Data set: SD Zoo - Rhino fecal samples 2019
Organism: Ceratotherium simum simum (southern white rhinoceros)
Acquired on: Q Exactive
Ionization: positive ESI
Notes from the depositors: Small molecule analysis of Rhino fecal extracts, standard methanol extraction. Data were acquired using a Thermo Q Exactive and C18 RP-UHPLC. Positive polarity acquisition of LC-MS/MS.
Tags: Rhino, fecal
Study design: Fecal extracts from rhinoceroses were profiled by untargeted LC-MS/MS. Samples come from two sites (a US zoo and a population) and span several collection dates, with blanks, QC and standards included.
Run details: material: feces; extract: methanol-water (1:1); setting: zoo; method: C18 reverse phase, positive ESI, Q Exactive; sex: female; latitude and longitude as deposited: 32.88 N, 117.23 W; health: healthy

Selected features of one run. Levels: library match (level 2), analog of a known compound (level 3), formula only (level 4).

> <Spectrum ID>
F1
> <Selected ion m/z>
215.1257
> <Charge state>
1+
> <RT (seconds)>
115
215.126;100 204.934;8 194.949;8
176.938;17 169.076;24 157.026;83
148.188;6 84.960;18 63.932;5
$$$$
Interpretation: No annotation.

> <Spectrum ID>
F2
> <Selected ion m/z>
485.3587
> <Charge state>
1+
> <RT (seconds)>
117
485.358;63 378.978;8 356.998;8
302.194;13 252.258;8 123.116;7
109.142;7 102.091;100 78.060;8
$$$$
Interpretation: Not annotated.

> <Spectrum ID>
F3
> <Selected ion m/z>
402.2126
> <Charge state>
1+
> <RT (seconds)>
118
402.210;35[C19H32NO8+ (precursor)] 284.344;7 202.107;100[C9H16NO4+]
145.049;27[C6H9O4+] 123.117;24[C9H15+] 84.081;8[C5H10N+]
81.070;9[C6H9+]
$$$$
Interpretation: Likely formula C19H31NO8 ([M+H]+, ion C19H32NO8+). Likely class: Carboxylic acids and derivatives. Estimated probability 0.97.
Structure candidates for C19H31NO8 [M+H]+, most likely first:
- CC1(C)CC(OC(=O)CCC(=O)O)CC(C)(C)N1CCOC(=O)CCC(=O)O (in silico) 0.22
- not listed 0.78

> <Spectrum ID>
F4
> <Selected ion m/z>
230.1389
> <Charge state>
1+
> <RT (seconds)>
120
230.140;15[C11H20NO4+ (precursor)] 193.964;4 174.112;6[C8H16NO3+ (loss of C3H4O)]
158.825;4 118.086;16[C5H12NO2+] 113.060;100[C6H9O2+]
101.060;12[C5H9O2+] 100.076;80[C5H10NO+] 96.044;5[C5H6NO+]
95.049;8[C6H7O+] 91.992;4 85.065;7[C5H9O+]
84.960;10
$$$$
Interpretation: Likely formula C11H19NO4 ([M+H]+, ion C11H20NO4+). Estimated probability 0.91.
Structure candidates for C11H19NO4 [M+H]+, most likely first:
- 3-methyl-2-(5-oxohexanoylamino)butanoic acid, CC(=O)CCCC(=O)NC(C(=O)O)C(C)C 0.07
- CC(=CC(=O)NCCCCC(=O)O)CCO (in silico) 0.03
- not listed 0.90

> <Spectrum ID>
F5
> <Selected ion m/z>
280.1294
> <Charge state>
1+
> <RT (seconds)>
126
280.129;100[C13H18N3O4+ (precursor)] 263.126;2 236.140;28[C12H18N3O2+ (loss of CO2)]
167.081;7[C8H11N2O2+] 166.071;3 165.066;60[C8H9N2O2+]
154.086;9[C8H12NO2+] 152.071;8[C8H10NO2+] 150.079;3
150.055;9[C8H8NO2+] 149.071;13[C8H9N2O+] 137.071;2
119.061;7[C7H7N2+] 83.060;14[C4H7N2+]
$$$$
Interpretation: Formula only (level 4): C13H17N3O4, [M+H]+.

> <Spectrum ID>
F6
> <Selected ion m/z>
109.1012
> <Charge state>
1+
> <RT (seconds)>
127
109.101;83[C8H13+ (precursor)] 105.003;10 100.024;4
96.009;19 90.948;7 87.004;73
86.006;6 81.070;40[C6H9+ (loss of C2H4)] 79.054;12[C6H7+ (loss of C2H6)]
77.999;4 72.937;9 69.070;5[C5H9+ (loss of C3H4)]
68.943;8 68.058;5 67.935;21
67.055;100[C5H7+ (loss of C3H6)] 55.055;8[C4H7+ (loss of C4H6)] 53.039;3
$$$$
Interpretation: Ion formula C8H13+; adduct and structure open. Estimated probability 1.00.

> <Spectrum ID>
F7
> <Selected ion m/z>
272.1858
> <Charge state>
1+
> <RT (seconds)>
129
272.187;93[C14H26NO4+ (precursor)] 140.144;10[C9H18N+] 123.117;32[C9H15+]
115.039;5[C5H7O3+] 84.081;10[C5H10N+] 81.070;7[C6H9+]
58.066;100[C3H8N+]
$$$$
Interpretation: Likely formula C14H25NO4 ([M+H]+, ion C14H26NO4+). Likely class: Fatty Acyls. Estimated probability 0.98.
Structure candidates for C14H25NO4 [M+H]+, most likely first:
- COC(=O)CCC(=O)OC1CC(C)(C)NC(C)(C)C1 0.25
- CC1(C)CC(OC(=O)CCCC(=O)O)CC(C)(C)N1 0.23
- CC(CC(=O)OC1CC(C)(C)NC(C)(C)C1)C(=O)O 0.04
- not listed 0.48

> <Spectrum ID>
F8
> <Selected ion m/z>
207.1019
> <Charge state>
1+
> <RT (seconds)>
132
207.101;39[C12H15O3+ (precursor)] 190.122;8 189.091;15[C12H13O2+ (loss of H2O)]
161.134;10 161.096;17[C11H13O+ (loss of CH2O2)] 161.060;10[C10H9O2+ (loss of C2H6O)]
149.060;11[C9H9O2+ (loss of C3H6O)] 147.081;100[C10H11O+ (loss of C2H4O2)] 139.958;6
119.086;19[C9H11+ (loss of C3H4O3)] 105.070;27[C8H9+] 91.054;8[C7H7+]
83.994;7 80.004;7
$$$$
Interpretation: Ion formula C12H15O3+; adduct and structure open. Estimated probability 1.00.

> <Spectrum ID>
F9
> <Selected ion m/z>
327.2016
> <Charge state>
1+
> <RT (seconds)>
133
319.129;6 309.075;7 283.095;7
281.080;10 263.069;12 210.111;8
177.112;8[C8H17O4+ from *CCOCCOCCOCCO] 133.086;52[C6H13O3+ from *CCOCCOCCO] 123.044;10[C7H7O2+]
107.049;10[C7H7O+] 90.113;5 89.060;100[C4H9O2+ from *CCOCCO]
$$$$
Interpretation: Best structure, with high confidence: heptaethylene glycol, OCCOCCOCCOCCOCCOCCOCCO (C14H30O8, [M+H]+). Likely class: Organooxygen compounds. Estimated probability 0.93.
Structure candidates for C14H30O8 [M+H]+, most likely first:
- heptaethylene glycol, OCCOCCOCCOCCOCCOCCOCCO 0.93
- not listed 0.07

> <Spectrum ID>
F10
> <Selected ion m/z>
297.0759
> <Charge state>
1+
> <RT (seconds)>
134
297.076;19[C17H13O5+ (precursor)] 280.071;7 279.171;8
279.066;100[C17H11O4+ (loss of H2O)] 253.086;78[C16H13O3+ (loss of CO2)] 251.070;10[C16H11O3+ (loss of CH2O2)]
235.075;53[C16H11O2+ (loss of CH2O3)] 207.080;18[C15H11O+ (loss of C2H2O4)] 179.086;12[C14H11+]
144.057;33[C10H8O+•] 123.043;8 92.999;5
84.081;11 68.916;6
$$$$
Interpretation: Formula only (level 4): C17H12O5, [M+H]+.

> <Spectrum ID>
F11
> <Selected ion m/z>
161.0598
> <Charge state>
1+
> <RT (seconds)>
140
161.060;100[C10H9O2+ (precursor)] 137.986;3 134.059;3
133.101;7 133.065;10[C9H9O+ (loss of CO)] 119.085;6
105.070;11[C8H9+ (loss of C2O2)] 95.073;2 91.054;6[C7H7+ (loss of C3H2O2)]
72.081;5
$$$$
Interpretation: Ion formula C10H9O2+; adduct and structure open. Estimated probability 1.00.

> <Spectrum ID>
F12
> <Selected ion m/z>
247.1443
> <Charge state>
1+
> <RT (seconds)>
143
247.144;100[C14H19N2O2+ (precursor)] 235.808;3 229.134;11[C14H17N2O+ (loss of H2O)]
228.089;3 219.939;3 186.148;4
148.112;4[C10H14N+ (loss of C4H5NO2)] 147.092;14[C9H11N2+] 130.065;9[C9H8N+]
124.087;4 120.081;3[C8H10N+] 101.060;4[C5H9O2+]
76.074;2 71.922;3 55.055;4[C4H7+]
$$$$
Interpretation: Ion formula C14H19N2O2+; adduct and structure open. Estimated probability 0.99.

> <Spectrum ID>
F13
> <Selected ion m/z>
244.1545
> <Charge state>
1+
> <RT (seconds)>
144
244.154;49[C12H22NO4+ (precursor)] 227.085;18 149.126;6
130.086;36[C6H12NO2+] 123.117;18[C9H15+] 112.075;6[C6H10NO+]
102.091;61[C5H12NO+] 84.081;7[C5H10N+] 81.070;7[C6H9+]
70.066;100[C4H8N+] 62.060;6[C2H8NO+] 58.065;7[C3H8N+]
56.910;4
$$$$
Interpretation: Ion formula probably C12H22NO4+. Estimated probability 0.68.

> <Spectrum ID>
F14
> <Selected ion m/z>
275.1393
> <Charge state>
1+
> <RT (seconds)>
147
275.139;25[C15H19N2O3+ (precursor)] 257.129;36[C15H17N2O2+ (loss of H2O)] 160.061;9
142.050;14[C6H8NO3+] 140.071;72[C7H10NO2+] 130.087;59[C6H12NO2+]
130.065;7[C9H8N+] 114.055;13[C5H8NO2+] 112.076;100[C6H10NO+]
101.060;12[C5H9O2+] 84.081;37[C5H10N+]
$$$$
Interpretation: Likely formula C15H18N2O3 ([M+H]+, ion C15H19N2O3+). Estimated probability 0.96.
Structure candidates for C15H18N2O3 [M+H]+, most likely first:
- O=C(O)CCCCNCC(=O)c1c[nH]c2ccccc12 (in silico) 0.10
- not listed 0.90

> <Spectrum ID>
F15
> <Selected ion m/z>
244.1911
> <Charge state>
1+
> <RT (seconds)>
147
244.191;100[C13H26NO3+ (precursor)] 227.085;7 226.180;8[C13H24NO2+ (loss of H2O)]
130.086;8[C6H12NO2+] 127.912;2 123.117;6[C9H15+]
119.039;2 102.091;23[C5H12NO+] 95.086;3[C7H11+]
86.097;3[C5H12N+] 81.070;6[C6H9+] 70.065;25[C4H8N+]
62.061;3[C2H8NO+]
$$$$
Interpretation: Ion formula C13H26NO3+; adduct and structure open. Estimated probability 0.99.

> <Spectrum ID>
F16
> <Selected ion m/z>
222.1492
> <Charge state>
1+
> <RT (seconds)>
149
222.149;100[C13H20NO2+ (precursor)] 204.139;20[C13H18NO+ (loss of H2O)] 163.111;6[C11H15O+ (loss of C2H5NO)]
123.117;14[C9H15+ (loss of C4H5NO2)] 121.100;5[C9H13+] 108.081;10[C7H10N+]
102.091;10[C5H12NO+] 58.066;15[C3H8N+]
$$$$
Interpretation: Ion formula C13H20NO2+; adduct and structure open. Estimated probability 0.94.

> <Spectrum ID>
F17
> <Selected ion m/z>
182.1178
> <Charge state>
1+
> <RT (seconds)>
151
182.118;64[C10H16NO2+ (precursor)] 176.981;6 155.126;7
154.123;97[C9H16NO+ (loss of CO)] 138.091;53[C8H12NO+ (loss of C2H4O)] 136.076;4
126.092;4[C7H12NO+ (loss of C3H4O)] 121.101;13[C9H13+ (loss of CH3NO2)] 113.079;4
112.076;100[C6H10NO+ (loss of C4H6O)] 110.096;4 107.085;4
100.076;20[C5H10NO+ (loss of C5H6O)] 84.081;21[C5H10N+ (loss of C5H6O2)]
$$$$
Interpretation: Ion formula C10H16NO2+; adduct and structure open. Estimated probability 1.00.
Structure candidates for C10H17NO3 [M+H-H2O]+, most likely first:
- 5-(2-oxopiperidin-1-yl)pentanoic acid, O=C(O)CCCCN1CCCCC1=O 0.44
- not listed 0.56

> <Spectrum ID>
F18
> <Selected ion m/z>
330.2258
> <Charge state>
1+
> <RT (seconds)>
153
330.228;42[C17H32NO5+ (precursor)] 313.109;4 190.050;5
171.150;7 142.123;4[C8H16NO+] 123.117;22[C9H15+]
123.044;4 116.107;100[C6H14NO+] 115.039;6[C5H7O3+]
84.081;7[C5H10N+] 81.070;9[C6H9+] 76.076;9[C3H10NO+]
72.081;12[C4H10N+]
$$$$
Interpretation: Likely formula C17H31NO5 ([M+H]+, ion C17H32NO5+). Likely class: Fatty Acyls. Estimated probability 0.94.
Structure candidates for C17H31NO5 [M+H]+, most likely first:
- COCCN1C(C)(C)CC(OC(=O)CCCC(=O)O)CC1(C)C (in silico) 0.09
- COCCN1C(C)(C)CC(OC(=O)CCC(=O)OC)CC1(C)C (in silico) 0.06
- not listed 0.85

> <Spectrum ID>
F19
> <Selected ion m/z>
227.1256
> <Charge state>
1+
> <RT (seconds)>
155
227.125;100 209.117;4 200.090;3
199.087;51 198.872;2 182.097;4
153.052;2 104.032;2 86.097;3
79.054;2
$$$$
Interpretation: Unassigned.

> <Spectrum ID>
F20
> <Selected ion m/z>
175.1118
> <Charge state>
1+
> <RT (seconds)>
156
175.112;100[C12H15O+ (precursor)] 158.105;3 157.101;39[C12H13+ (loss of H2O)]
150.027;2 147.117;5[C11H15+ (loss of CO)] 146.059;3
142.078;9[C11H10+•] 133.102;14[C10H13+ (loss of C2H2O)] 131.086;4[C10H11+ (loss of C2H4O)]
129.070;5[C10H9+ (loss of C2H6O)] 121.023;3 119.086;16[C9H11+ (loss of C3H4O)]
119.049;6[C8H7O+ (loss of C4H8)] 117.070;2[C9H9+ (loss of C3H6O)] 105.070;20[C8H9+ (loss of C4H6O)]
96.961;2 91.054;4[C7H7+ (loss of C5H8O)] 81.070;4[C6H9+ (loss of C6H6O)]
78.945;2 70.065;3 60.056;3
$$$$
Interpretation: Ion formula C12H15O+; adduct and structure open. Estimated probability 1.00.

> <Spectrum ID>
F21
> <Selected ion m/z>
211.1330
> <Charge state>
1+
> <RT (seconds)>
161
211.133;34[C12H19O3+ (precursor)] 193.122;36[C12H17O2+ (loss of H2O)] 175.112;12[C12H15O+ (loss of 2 H2O)]
165.128;8[C11H17O+ (loss of CH2O2)] 155.070;22[C8H11O3+ from *CC1C(=O)CCC1CC(=O)O] 151.112;75[C10H15O+ from *C1CCC(=O)C1CC=CCC]
151.075;6[C9H11O2+ (loss of C3H8O)] 147.117;26[C11H15+ (loss of CH2O2 + H2O)] 137.060;12[C8H9O2+ (loss of C4H10O)]
134.105;7 133.101;100[C10H13+ (loss of C2H6O3)] 131.086;6[C10H11+ (loss of C2H8O3)]
119.085;7[C9H11+ (loss of C3H8O3)] 109.065;14[C7H9O+] 107.086;7[C8H11+]
105.070;11[C8H9+] 95.049;8[C6H7O+] 93.070;16[C7H9+]
91.054;12[C7H7+] 85.065;6[C5H9O+] 81.070;10[C6H9+]
69.070;14[C5H9+ from *CC=CCC]
$$$$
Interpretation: C12H18O3, seen as [M+H]+. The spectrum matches Jasmonic acid, CCC=CCC1C(=O)CCC1CC(=O)O (MSI level 2). Compound class: Lipids and lipid-like molecules / Fatty Acyls.

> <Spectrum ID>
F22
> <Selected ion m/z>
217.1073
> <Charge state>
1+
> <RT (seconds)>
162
217.107;53[C10H17O5+ (precursor)] 199.097;6[C10H15O4+ (loss of H2O)] 173.081;41[C8H13O4+ (loss of C2H4O)]
156.074;4 155.070;100[C8H11O3+ (loss of C2H6O2)] 129.055;16[C6H9O3+ (loss of C4H8O2)]
127.075;7[C7H11O2+ (loss of C3H6O3)] 111.044;40[C6H7O2+] 101.060;11[C5H9O2+]
89.060;6[C4H9O2+] 89.023;3 87.044;4[C4H7O2+]
85.065;4[C5H9O+] 83.086;5[C6H11+] 83.049;17[C5H7O+]
55.055;9[C4H7+]
$$$$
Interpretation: Ion formula C10H17O5+; adduct and structure open. Estimated probability 0.99.

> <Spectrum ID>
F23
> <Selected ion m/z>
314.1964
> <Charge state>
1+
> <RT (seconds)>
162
314.198;20[C16H28NO5+ (precursor)] 296.099;4 278.089;5
268.191;14[C15H26NO3+ (loss of CH2O2)] 267.873;3 267.101;5
266.087;4 185.123;6 142.086;6[C7H12NO2+]
128.071;100[C6H10NO2+] 123.117;7[C9H15+] 123.043;4
107.049;8[C7H7O+] 102.091;20[C5H12NO+] 100.076;9[C5H10NO+]
84.081;3
$$$$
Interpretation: Ion formula C16H28NO5+; adduct and structure open. Likely class: Carboxylic acids and derivatives. Estimated probability 0.99.

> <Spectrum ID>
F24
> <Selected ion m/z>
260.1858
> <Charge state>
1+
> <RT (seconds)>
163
260.186;75[C13H26NO4+ (precursor)] 219.099;8 214.152;3
201.167;5 201.098;3 200.165;100[C11H22NO2+ (loss of C2H4O2)]
182.154;10[C11H20NO+ (loss of C2H6O3)] 130.086;4 112.076;9[C6H10NO+]
101.060;13[C5H9O2+] 100.112;9[C6H14N+] 86.097;4[C5H12N+]
55.055;7[C4H7+]
$$$$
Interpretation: Ion formula C13H26NO4+; adduct and structure open. Estimated probability 0.99.

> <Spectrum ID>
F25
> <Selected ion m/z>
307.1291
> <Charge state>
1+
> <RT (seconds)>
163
307.129;100[C15H19N2O5+ (precursor)] 289.119;14[C15H17N2O4+ (loss of H2O)] 272.091;1[C15H14NO4+ (loss of H2O + NH3)]
271.106;2 265.143;2 265.118;14[C13H17N2O4+ (loss of C2H2O)]
262.106;1 261.123;1[C14H17N2O3+ (loss of CH2O2)] 247.108;13[C13H15N2O3+ (loss of C2H4O2)]
247.084;2[C13H13NO4+•] 244.096;2[C14H14NO3+ (loss of CH5NO2)] 230.081;2[C13H12NO3+ (loss of C2H7NO2)]
229.098;1[C13H13N2O2+ (loss of C2H6O3)] 219.112;3[C12H15N2O2+ (loss of C3H4O3)] 206.081;2[C11H12NO3+]
205.097;1[C11H13N2O2+] 202.086;2[C12H12NO2+] 178.086;7[C10H12NO2+]
168.066;1[C8H10NO3+] 160.076;1[C10H10NO+] 140.071;2[C7H10NO2+]
122.060;1[C7H8NO+]
$$$$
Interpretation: Likely formula C15H18N2O5 ([M+H]+, ion C15H19N2O5+). Estimated probability 0.88.
